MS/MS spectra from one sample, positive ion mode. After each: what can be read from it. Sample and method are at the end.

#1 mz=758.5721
strong (>30%): 184.072
medium (5-30%): 660.943 643.359 641.621 635.007 417.224 414.949 382.993 335.923 270.965 227.136 219.098 207.029 [C10H7O5+] 195.001 176.062 173.125 163.039 [C9H7O3+] 148.061 [C5H10NO4+]
-> PC 34:2, C42H80NO8P, [M+H]+; phosphatidylcholine by its class-specific fragments. Observed at 6.0 min.

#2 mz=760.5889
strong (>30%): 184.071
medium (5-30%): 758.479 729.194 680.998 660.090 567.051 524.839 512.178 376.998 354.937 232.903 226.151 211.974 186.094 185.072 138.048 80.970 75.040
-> Fragments are those of a phosphatidylcholine. Mass fits PC 34:1, C42H82NO8P, as [M+H]+. Observed at 6.2 min.

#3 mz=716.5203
strong (>30%): 577.513 575.502 [C37H67O4+ (loss of C2H8NO4P)] 184.072
medium (5-30%): 578.517 576.504 574.539 [C34H72NO5+ (loss of C5H3O3P)] 446.130 365.838 266.257 263.232 175.113 151.149 [C11H19+] 109.096 105.105 95.082 85.096 85.064 [C5H9O+] 81.062
-> Composition C39H75NO8P+; not identified further. Likely class: Glycerophospholipids. Observed at 8.2 min.

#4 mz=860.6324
strong (>30%): 675.625 [C44H83O4+ (loss of C3H8NO6P)] 283.017 184.072
medium (5-30%): 857.717 799.518 768.503 715.660 675.541 607.088 601.510 545.378 [C26H58O9P+] 477.216 444.063 424.384 391.217 362.849 256.956 204.130
-> phosphatidylserine; PS 41:1; C47H90NO10P; [M+H]+. Observed at 8.4 min.

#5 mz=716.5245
strong (>30%): 577.520 [C37H69O4+ (loss of C2H6NO4P)] 184.072
medium (5-30%): 714.595 667.481 578.522 577.587 576.581 576.502 575.509 542.514 [C33H68NO4+ (loss of C6H7O4P)] 419.257 [C21H40O6P+] 308.295 [C20H38NO+] 265.252 [C18H33O+] 239.233 185.074 161.138 117.084 77.037
-> Composition C39H75NO8P+; not identified further. Likely class: Glycerophospholipids. Observed at 10.0 min.

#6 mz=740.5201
strong (>30%): 603.529 599.503 [C39H67O4+ (loss of C2H8NO4P)] 542.489 313.274 [C19H37O3+] 184.072
medium (5-30%): 740.522 [C41H75NO8P+ (precursor)] 666.488 601.515 [C39H69O4+ (loss of C2H6NO4P)] 600.586 600.511 [C35H71NO4P+ (loss of C6H4O4)] 556.511 537.519 330.275 314.280 239.234 203.174 185.075 164.004
-> Composition C41H75NO8P+; not identified further. Likely class: Glycerophospholipids. Observed at 10.0 min.

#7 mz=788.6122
strong (>30%): 184.073
medium (5-30%): 788.617 [C44H87NO8P+ (precursor)] 786.602 785.628 784.600 671.198 582.266 481.559 481.237 256.819 203.123 201.855 185.074 164.004 163.110 [C11H15O+] 160.032 124.994
weak (<5%): 650.523
-> phosphatidylcholine; PC 36:1; C44H86NO8P; [M+H]+. Only the total of carbons and double bonds is known. Observed at 12.8 min.

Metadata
Mass spectrometer: maXis
Run type: blank
Title: 3D WinCF Tubes
